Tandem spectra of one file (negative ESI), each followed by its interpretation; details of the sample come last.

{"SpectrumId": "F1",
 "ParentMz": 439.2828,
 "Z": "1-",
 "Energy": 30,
 "ms2": [[89.024,9.7,"C3H5O3-"],[109.041,6.3,"C5H5N2O-"],[127.051,73.0,"C5H7N2O2-"],[128.035,10.4,"C5H6NO3-"],[145.062,67.7,"C5H9N2O3-"],[148.828,5.5],[148.839,5.3],[315.244,10.7,"C20H31N2O-"],[421.271,13.2,"C23H37N2O5-"],[439.281,100.0,"C23H39N2O6- precursor"]]}
Assignment: Ion C23H39N2O6-, likely [M-H]- of C23H40N2O6; structure open. Likely class: Carboxylic acids and derivatives. It comes off at 44 s.

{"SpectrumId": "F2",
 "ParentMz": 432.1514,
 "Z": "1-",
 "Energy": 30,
 "ms2": [[118.050,100.0,"C4H8NO3-"],[180.067,3.8]]}
Assignment: Ion formula probably C18H26NO11-. It comes off at 39 s.

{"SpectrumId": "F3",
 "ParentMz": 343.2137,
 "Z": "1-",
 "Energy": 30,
 "ms2": [[123.081,6.7,"C8H11O-"],[171.103,23.0,"C9H15O3-"],[181.050,5.7,"C9H9O4-"],[197.118,5.5,"C11H17O3-"],[201.113,17.6,"C10H17O4-"],[209.118,11.7,"C12H17O3-"],[211.134,13.9,"C12H19O3-"],[229.145,14.7,"C12H21O4-"],[325.201,12.8,"C18H29O5-"],[343.213,100.0,"C18H31O6- precursor"]]}
Assignment: The ion is C18H31O6-. Likely class: Fatty Acyls. It comes off at 45 s.

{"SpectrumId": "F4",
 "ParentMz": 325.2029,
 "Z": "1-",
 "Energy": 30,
 "ms2": [[109.066,19.0,"C7H9O-"],[171.103,25.1,"C9H15O3-"],[183.103,35.6,"C10H15O3-"],[195.103,20.2,"C11H15O3-"],[197.119,29.7,"C11H17O3-"],[211.134,18.9,"C12H19O3-"],[223.134,19.3,"C13H19O3-"],[289.181,100.0,"C18H25O3-"],[307.192,37.3,"C18H27O4-"],[325.203,34.2,"C18H29O5- precursor"]]}
Assignment: The ion is C18H29O5-. It comes off at 53 s.

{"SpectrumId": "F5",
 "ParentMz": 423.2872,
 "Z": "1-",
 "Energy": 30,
 "ms2": [[109.041,5.7,"C5H5N2O-"],[127.051,89.1,"C5H7N2O2-"],[128.035,11.7,"C5H6NO3-"],[145.062,86.8,"C5H9N2O3-"],[317.260,35.8,"C20H33N2O-"],[335.271,3.4],[343.276,6.1,"C22H35N2O-"],[361.286,20.6,"C22H37N2O2-"],[405.276,12.4,"C23H37N2O4-"],[423.287,100.0,"C23H39N2O5- precursor"]]}
Assignment: Ion C23H39N2O5-, likely [M-H]- of C23H40N2O5; structure open. Likely class: Carboxylic acids and derivatives. It comes off at 52 s.

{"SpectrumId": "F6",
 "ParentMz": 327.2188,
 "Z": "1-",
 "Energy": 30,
 "ms2": [[137.097,16.7,"C9H13O-"],[171.103,60.7,"C9H15O3-"],[185.118,16.8,"C10H17O3-"],[197.118,34.7,"C11H17O3-"],[201.113,37.5,"C10H17O4-"],[209.118,38.8,"C12H17O3-"],[239.165,22.3,"C14H23O3-"],[291.197,27.2,"C18H27O3-"],[309.208,18.6,"C18H29O4-"],[327.218,100.0,"C18H31O5- precursor"]]}
Assignment: The ion is C18H31O5-. It comes off at 53 s.

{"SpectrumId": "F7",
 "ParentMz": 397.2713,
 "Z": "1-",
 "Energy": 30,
 "ms2": [[127.051,57.1,"C5H7N2O2-"],[145.062,62.2,"C5H9N2O3-"],[167.035,16.4,"C8H7O4-"],[193.085,23.4],[229.144,11.2,"C12H21O4-"],[233.116,36.6],[251.126,17.1],[329.233,100.0,"C18H33O5-"],[335.270,43.1,"C20H35N2O2-"],[397.271,62.0,"C21H37N2O5- precursor"]]}
Assignment: Ion C21H37N2O5-, likely [M-H]- of C21H38N2O5; structure open. Likely class: Carboxylic acids and derivatives. It comes off at 52 s.
Structure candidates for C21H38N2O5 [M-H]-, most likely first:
- CCCCCCCCC(=O)CCCCCCC(=O)NC(CCC(N)=O)C(=O)O (in silico) 0.04
- CCCCCCCC(=O)CCCCCCCC(=O)NC(CCC(N)=O)C(=O)O (in silico) 0.03
- CCCCCCC(=O)CCCCCCCCC(=O)NC(CCC(N)=O)C(=O)O (in silico) 0.03
- CCCCCC(=O)CCCCCCCCCC(=O)NC(CCC(N)=O)C(=O)O (in silico) 0.03
- none of these 0.87

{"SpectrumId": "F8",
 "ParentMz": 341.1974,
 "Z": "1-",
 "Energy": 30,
 "ms2": [[89.024,76.1,"C3H5O3-"],[125.097,64.8,"C8H13O-"],[145.061,60.8],[171.103,73.7,"C9H15O3-"],[201.114,65.0,"C10H17O4-"],[209.119,76.7,"C12H17O3-"],[257.177,68.9,"C14H25O4-"],[279.197,100.0,"C17H27O3-"],[295.229,63.8],[331.181,57.0]]}
Assignment: The ion is C18H29O6-. It comes off at 51 s.

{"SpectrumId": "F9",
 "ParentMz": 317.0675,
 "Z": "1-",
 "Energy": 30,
 "ms2": [[99.045,3.1,"C5H7O2-"],[139.113,2.9],[151.040,42.6,"C8H7O3-"],[166.027,3.1],[182.022,4.4,"C8H6O5-•"],[257.046,15.7,"C14H9O5-"],[258.053,5.4,"C14H10O5-•"],[285.040,7.3,"C15H9O6-"],[299.056,31.6,"C16H11O6-"],[317.067,100.0,"C16H13O7- precursor"]]}
Assignment: The ion is C16H13O7-. It comes off at 47 s.

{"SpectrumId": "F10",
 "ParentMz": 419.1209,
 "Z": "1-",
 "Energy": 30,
 "ms2": [[104.035,15.2],[105.019,100.0,"C3H5O4-"]]}
Assignment: The ion is C17H23O12-. Another ion of the same compound would help confirm this. It comes off at 46 s.

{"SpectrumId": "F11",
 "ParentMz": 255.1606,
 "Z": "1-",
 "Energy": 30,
 "ms2": [[83.050,40.5,"C5H7O-"],[87.045,33.1,"C4H7O2-"],[97.066,38.4,"C6H9O-"],[99.081,38.3,"C6H11O-"],[101.060,40.2,"C5H9O2-"],[111.081,53.9,"C7H11O-"],[154.062,42.8],[167.108,100.0,"C10H15O2-"],[175.149,72.4,"C13H19-"],[237.149,35.5,"C14H21O3-"]]}
Assignment: Ion C14H23O4-, likely [M-H]- of C14H24O4; structure open. It comes off at 52 s.
Structure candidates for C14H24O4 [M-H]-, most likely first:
- 2-ethyl-3-hydroxy-9-methyl-8-oxoundec-5-enoic acid, CCC(C)C(=O)CC=CCC(O)C(CC)C(=O)O 0.13
- CCCCCC(O)C=CC1CCC(O)C1C(=O)O 0.08
- none of these 0.79

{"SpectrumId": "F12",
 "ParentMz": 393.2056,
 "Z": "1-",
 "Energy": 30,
 "ms2": [[78.959,100.0,"O3P-"],[96.970,32.5,"H2O4P-"],[185.118,8.5,"C10H17O3-"],[333.077,3.4],[361.071,3.4],[375.088,4.2],[393.206,5.5,"C18H34O7P- precursor"]]}
Assignment: Ion C18H34O7P-, likely [M-H]- of C18H35O7P; structure open. It comes off at 48 s.

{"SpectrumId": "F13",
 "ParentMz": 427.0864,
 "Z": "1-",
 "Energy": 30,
 "ms2": [[79.965,4.3],[97.052,4.7],[106.104,4.0],[112.985,100.0,"C2H2NaO4-"],[120.846,4.0],[132.888,3.8],[146.952,4.4],[154.062,8.9],[347.226,5.2],[347.970,4.4]]}
Assignment: The ion is C16H20NaO12-. Another ion of the same compound would help confirm this. It comes off at 52 s.

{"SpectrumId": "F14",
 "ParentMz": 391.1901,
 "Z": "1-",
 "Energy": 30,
 "ms2": [[78.959,100.0,"O3P-"],[89.024,6.0,"C3H5O3-"],[94.904,3.4],[96.960,4.6],[96.970,20.6,"H2O4P-"],[167.035,3.7],[208.754,3.7],[232.959,4.0],[391.189,28.0,"C18H32O7P- precursor"]]}
Assignment: Ion formula probably C18H32O7P-. It comes off at 48 s.

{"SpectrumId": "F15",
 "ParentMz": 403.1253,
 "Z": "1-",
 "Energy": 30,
 "ms2": [[89.024,100.0,"C3H5O3-"],[171.103,3.6],[229.144,3.1],[329.234,6.6]]}
Assignment: The ion is C17H23O11-. It comes off at 49 s.

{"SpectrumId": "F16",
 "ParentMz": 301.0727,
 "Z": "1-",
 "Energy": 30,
 "ms2": [[211.040,11.5,"C13H7O3-"],[224.048,4.5,"C14H8O3-•"],[225.056,1.5,"C14H9O3-"],[241.051,8.9,"C14H9O4-"],[242.059,10.5,"C14H10O4-•"],[255.067,2.5,"C15H11O4-"],[269.046,28.0,"C15H9O5-"],[281.046,1.4],[283.061,7.3,"C16H11O5-"],[301.072,100.0,"C16H13O6- precursor"]]}
Assignment: The ion is C16H13O6-. It comes off at 45 s.

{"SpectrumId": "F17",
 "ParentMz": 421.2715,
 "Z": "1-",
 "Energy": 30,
 "ms2": [[89.024,8.1,"C3H5O3-"],[127.051,100.0,"C5H7N2O2-"],[128.035,13.4,"C5H6NO3-"],[145.062,89.6,"C5H9N2O3-"],[154.062,23.9],[231.212,8.3,"C17H27-"],[255.089,14.1],[341.260,11.8,"C22H33N2O-"],[403.261,13.1,"C23H35N2O4-"],[421.271,82.9,"C23H37N2O5- precursor"]]}
Assignment: Ion C23H37N2O5-, likely [M-H]- of C23H38N2O5; structure open. Likely class: Carboxylic acids and derivatives. It comes off at 52 s.

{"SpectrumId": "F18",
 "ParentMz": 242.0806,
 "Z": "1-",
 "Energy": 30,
 "ms2": [[78.959,100.0,"O3P-"],[89.024,15.3,"C3H5O3-"],[109.041,29.6],[114.056,9.5,"C5H8NO2-"],[124.077,10.5,"C7H10NO-"],[152.996,33.6,"C3H6O5P-"],[158.082,14.7,"C7H12NO3-"],[168.043,84.2,"C4H11NO4P-"],[198.133,9.9],[242.081,22.5,"C7H17NO6P- precursor"]]}
Assignment: The ion is C7H17NO6P-. It comes off at 40 s.

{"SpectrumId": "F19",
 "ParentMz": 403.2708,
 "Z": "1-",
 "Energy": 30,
 "ms2": [[89.024,100.0,"C3H5O3-"],[171.103,5.4,"C9H15O3-"],[211.134,3.1],[229.144,4.6,"C12H21O4-"],[303.181,3.1],[329.233,9.0,"C18H33O5-"],[403.270,10.9,"C21H39O7- precursor"]]}
Assignment: Ion C21H39O7-, likely [M-H]- of C21H40O7; structure open. Likely class: Fatty Acyls. It comes off at 48 s.
Structure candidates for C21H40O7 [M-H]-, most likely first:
- CCCCCC(OCC(O)CO)C1CC(O)C(CCCCCCCC(=O)O)O1 0.13
- CCCCCC1OC(C(O)CCCCCCCC(=O)O)CC1OCC(O)CO 0.07
- CCCCCC1OC(C(CCCCCCCC(=O)O)OCC(O)CO)CC1O 0.07
- CCCCCC(O)C1CC(OCC(O)CO)C(CCCCCCCC(=O)O)O1 0.07
- none of these 0.66

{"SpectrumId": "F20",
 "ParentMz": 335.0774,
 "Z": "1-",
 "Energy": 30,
 "ms2": [[108.021,7.4],[113.953,3.2],[152.011,3.8],[154.062,3.6],[167.035,100.0,"C8H7O4-"],[292.076,3.0],[305.716,3.4]]}
Assignment: The ion is C16H15O8-. Likely class: Benzene and substituted derivatives. It comes off at 54 s.

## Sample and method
Species: Helicoverpa armigera
MS platform: Thermo Fusion Tribrid Orbitrap
Sample: medium: artificial diet; method: negative mode; material: whole larvae; treatment: artificial diet (control); time: mid response (12-24 h); chromatography: Reversed phase; ACQUITY UPLC HSS T3 (100 x 2.1mm,1.8um)
Data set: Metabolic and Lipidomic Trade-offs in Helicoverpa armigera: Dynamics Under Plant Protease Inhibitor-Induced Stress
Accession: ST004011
